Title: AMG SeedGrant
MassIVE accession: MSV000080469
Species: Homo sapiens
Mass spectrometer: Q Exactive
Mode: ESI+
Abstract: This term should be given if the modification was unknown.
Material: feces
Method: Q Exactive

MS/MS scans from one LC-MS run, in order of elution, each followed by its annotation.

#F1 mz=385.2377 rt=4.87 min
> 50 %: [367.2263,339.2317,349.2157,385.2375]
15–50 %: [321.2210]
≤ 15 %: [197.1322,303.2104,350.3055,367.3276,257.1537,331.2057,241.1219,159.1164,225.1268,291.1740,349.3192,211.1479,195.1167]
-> Not annotated.

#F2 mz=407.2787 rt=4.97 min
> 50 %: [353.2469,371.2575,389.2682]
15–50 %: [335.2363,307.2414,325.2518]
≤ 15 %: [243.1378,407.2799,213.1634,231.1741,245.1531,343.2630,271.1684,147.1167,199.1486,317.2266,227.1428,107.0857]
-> Level 3: C24H38O5 | [M+H]+ | 3-alpha-7-beta-12-keto or isomer | CC(CCC(=O)O)C1CCC2C3C(O)CC4CC(O)CCC4(C)C3CC(=O)C12C.
Assigned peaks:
  107.0857 = C8H11+
  147.1167 = C11H15+
  199.1486 = C15H19+
  213.1634 = C16H21+
  231.1741 = C16H23O+
  245.1531 = C16H21O2+
  307.2414 = C23H31+
  317.2266 = C24H29+ (loss of H10O5)
  325.2518 = C23H33O+ (loss of CH6O4)
  335.2363 = C24H31O+ (loss of H8O4)
  343.2630 = C23H35O2+ (loss of CH2O2 + H2O)
  353.2469 = C24H33O2+ (loss of 3 H2O)
  371.2575 = C24H35O3+ (loss of 2 H2O)
  389.2682 = C24H37O4+ (loss of H2O)
  407.2799 = C24H39O5+ (precursor)

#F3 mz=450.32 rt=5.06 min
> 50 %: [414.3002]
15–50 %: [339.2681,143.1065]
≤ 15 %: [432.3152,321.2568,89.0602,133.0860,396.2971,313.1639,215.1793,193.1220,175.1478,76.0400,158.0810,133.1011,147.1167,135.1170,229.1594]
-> Tentative: Glycoursodeoxycholic acid (C26H43NO5, [M+H]+), C1(O)CC2CC(O)CCC2(C)C2CCC3(C)C(C(C)CCC(=O)NCC(=O)O)CCC3C12, or a close isomer. Ambiguous: glycodeoxycholic acid (CC(CCC(=O)NCC(=O)O)C1CCC2C3CCC4CC(O)CCC4(C)C3CC(O)C12C) fits too.
Assigned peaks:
  76.0400 = C2H6NO2+
  158.0810 = C7H12NO3+
  175.1478 = C13H19+
  215.1793 = C16H23+
  321.2568 = C24H33+
  339.2681 = C24H35O+
  414.3002 = C26H40NO3+ (loss of 2 H2O)

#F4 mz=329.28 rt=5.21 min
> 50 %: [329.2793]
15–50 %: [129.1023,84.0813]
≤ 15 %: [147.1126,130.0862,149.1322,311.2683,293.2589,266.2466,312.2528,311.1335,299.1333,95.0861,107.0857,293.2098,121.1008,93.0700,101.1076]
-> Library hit: Lys-C12:0; C18H36N2O3; [M+H]+; CCCCCCCCCCCC(=O)NC(CCCCN)C(=O)O. The spectrum does not place double bonds or branches.
Assigned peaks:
  84.0813 = C5H10N+
  95.0861 = C7H11+
  101.1076 = C5H13N2+
  129.1023 = C6H13N2O+
  130.0862 = C6H12NO2+
  147.1126 = C6H15N2O2+
  266.2466 = C17H32NO+ (loss of CH5NO2)
  293.2589 = C18H33N2O+ (loss of 2 H2O)
  311.2683 = C18H35N2O2+ (loss of H2O)
  312.2528 = C18H34NO3+ (loss of NH3)
  329.2793 = C18H37N2O3+ (precursor)

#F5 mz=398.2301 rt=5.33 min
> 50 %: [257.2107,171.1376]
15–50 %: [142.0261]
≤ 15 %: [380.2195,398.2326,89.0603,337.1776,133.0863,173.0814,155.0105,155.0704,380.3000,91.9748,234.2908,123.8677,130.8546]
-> Level 3: LPE 12:0 | C17H36NO7P | [M+H]+. Branching and the place of the chain on the backbone are not determined.
Assigned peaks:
  89.0603 = C4H9O2+
  142.0261 = C2H9NO4P+
  171.1376 = C10H19O2+
  257.2107 = C15H29O3+
  337.1776 = C15H30O6P+ (loss of C2H7NO)
  380.2195 = C17H35NO6P+ (loss of H2O)
  398.2326 = C17H37NO7P+ (precursor)

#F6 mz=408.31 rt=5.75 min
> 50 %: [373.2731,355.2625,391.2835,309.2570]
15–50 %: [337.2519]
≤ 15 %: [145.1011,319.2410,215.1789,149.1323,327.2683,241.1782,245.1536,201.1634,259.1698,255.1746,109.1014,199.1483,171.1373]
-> Neutral formula C24H38O4 ([M+NH4]+); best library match 12-Ketolithocholic acid, SMILES CC(CCC(=O)O)C1CCC2C3CCC4CC(O)CCC4(C)C3CC(=O)C12C. Isomers are not excluded.
Assigned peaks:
  109.1014 = C8H13+
  309.2570 = C23H33+ (loss of CH9NO4)
  337.2519 = C24H33O+ (loss of H9NO3)
  355.2625 = C24H35O2+ (loss of 2 H2O + NH3)
  373.2731 = C24H37O3+ (loss of H2O + NH3)
  391.2835 = C24H39O4+ (loss of NH3)

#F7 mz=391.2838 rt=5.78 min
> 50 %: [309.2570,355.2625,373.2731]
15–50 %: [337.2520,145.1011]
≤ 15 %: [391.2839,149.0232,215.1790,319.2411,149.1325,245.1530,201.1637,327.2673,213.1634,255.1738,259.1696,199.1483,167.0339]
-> Neutral formula C24H38O4 ([M+H]+); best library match 12-Ketolithocholic acid, SMILES C1CC2(C)C(CCC3C2CC(=O)C2(C)C(C(C)CCC(=O)O)CCC32)CC1O. A positional isomer or stereoisomer could give the same spectrum. May be an in-source fragment of F6.
Assigned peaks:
  145.1011 = C11H13+
  149.0232 = C8H5O3+
  149.1325 = C11H17+
  167.0339 = C8H7O4+
  199.1483 = C15H19+
  201.1637 = C15H21+
  213.1634 = C16H21+
  215.1790 = C16H23+
  245.1530 = C16H21O2+
  259.1696 = C17H23O2+
  309.2570 = C23H33+ (loss of CH6O4)
  319.2411 = C24H31+ (loss of H8O4)
  327.2673 = C23H35O+ (loss of CH2O2 + H2O)
  337.2520 = C24H33O+ (loss of 3 H2O)
  355.2625 = C24H35O2+ (loss of 2 H2O)
  373.2731 = C24H37O3+ (loss of H2O)
  391.2839 = C24H39O4+ (precursor)

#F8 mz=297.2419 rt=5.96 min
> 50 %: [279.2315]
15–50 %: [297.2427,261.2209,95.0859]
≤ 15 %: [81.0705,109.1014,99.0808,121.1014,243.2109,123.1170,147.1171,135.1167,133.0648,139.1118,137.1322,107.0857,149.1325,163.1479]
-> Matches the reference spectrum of FA 18:2;O: C18H32O3, ion [M+H]+.
Assigned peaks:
  81.0705 = C6H9+
  95.0859 = C7H11+
  99.0808 = C6H11O+
  107.0857 = C8H11+
  109.1014 = C8H13+
  121.1014 = C9H13+
  123.1170 = C9H15+
  135.1167 = C10H15+
  137.1322 = C10H17+
  139.1118 = C9H15O+
  147.1171 = C11H15+
  149.1325 = C11H17+
  163.1479 = C12H19+
  243.2109 = C18H27+ (loss of 3 H2O)
  261.2209 = C18H29O+ (loss of 2 H2O)
  279.2315 = C18H31O2+ (loss of H2O)
  297.2427 = C18H33O3+ (precursor)

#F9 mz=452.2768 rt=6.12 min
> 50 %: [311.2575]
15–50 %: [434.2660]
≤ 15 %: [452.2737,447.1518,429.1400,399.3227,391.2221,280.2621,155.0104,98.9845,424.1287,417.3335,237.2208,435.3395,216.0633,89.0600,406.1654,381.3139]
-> Level 3: LPE 16:1 | C21H42NO7P | [M+H]+.
Assigned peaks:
  280.2621 = C18H34NO+
  311.2575 = C19H35O3+
  391.2221 = C19H36O6P+ (loss of C2H7NO)
  434.2660 = C21H41NO6P+ (loss of H2O)
  452.2737 = C21H43NO7P+ (precursor)

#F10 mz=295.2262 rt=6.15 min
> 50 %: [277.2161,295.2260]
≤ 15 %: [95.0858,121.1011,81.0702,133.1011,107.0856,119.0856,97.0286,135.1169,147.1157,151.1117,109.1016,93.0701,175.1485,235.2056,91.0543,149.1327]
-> C18H30O3, [M+H]+: FA 18:3;O or an isomer (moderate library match). The places of the oxygens and of any double bond are not determined.
Assigned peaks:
  81.0702 = C6H9+
  91.0543 = C7H7+
  93.0701 = C7H9+
  95.0858 = C7H11+
  107.0856 = C8H11+
  109.1016 = C8H13+
  119.0856 = C9H11+
  121.1011 = C9H13+
  135.1169 = C10H15+
  149.1327 = C11H17+
  151.1117 = C10H15O+
  175.1485 = C13H19+
  277.2161 = C18H29O2+ (loss of H2O)
  295.2260 = C18H31O3+ (precursor)

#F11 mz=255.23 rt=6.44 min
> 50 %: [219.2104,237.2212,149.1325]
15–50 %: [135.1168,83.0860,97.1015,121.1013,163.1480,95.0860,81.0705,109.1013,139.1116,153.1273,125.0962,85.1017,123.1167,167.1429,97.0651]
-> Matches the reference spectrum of 16-hydroxypalmitic acid. Formula C16H32O3, ion [M+H-H2O]+, structure O=C(O)CCCCCCCCCCCCCCCO. Chain, branch and double-bond positions are not determined.
Assigned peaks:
  81.0705 = C6H9+
  83.0860 = C6H11+
  85.1017 = C6H13+
  95.0860 = C7H11+
  97.0651 = C6H9O+
  97.1015 = C7H13+
  109.1013 = C8H13+
  121.1013 = C9H13+
  123.1167 = C9H15+
  125.0962 = C8H13O+
  135.1168 = C10H15+
  139.1116 = C9H15O+
  153.1273 = C10H17O+
  167.1429 = C11H19O+ (loss of C5H12O)
  219.2104 = C16H27+ (loss of 2 H2O)
  237.2212 = C16H29O+ (loss of H2O)

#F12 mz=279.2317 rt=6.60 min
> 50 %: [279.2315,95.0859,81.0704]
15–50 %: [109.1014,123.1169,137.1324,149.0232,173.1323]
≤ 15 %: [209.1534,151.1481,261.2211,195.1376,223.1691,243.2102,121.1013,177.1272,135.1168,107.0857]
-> Lipid FA 18:3 (C18H30O2, [M+H]+), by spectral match.
Assigned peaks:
  81.0704 = C6H9+
  95.0859 = C7H11+
  107.0857 = C8H11+
  109.1014 = C8H13+
  121.1013 = C9H13+
  123.1169 = C9H15+
  135.1168 = C10H15+
  137.1324 = C10H17+
  151.1481 = C11H19+
  177.1272 = C12H17O+
  195.1376 = C12H19O2+ (loss of C6H12)
  209.1534 = C13H21O2+ (loss of C5H10)
  223.1691 = C14H23O2+ (loss of C4H8)
  261.2211 = C18H29O+ (loss of H2O)
  279.2315 = C18H31O2+ (precursor)
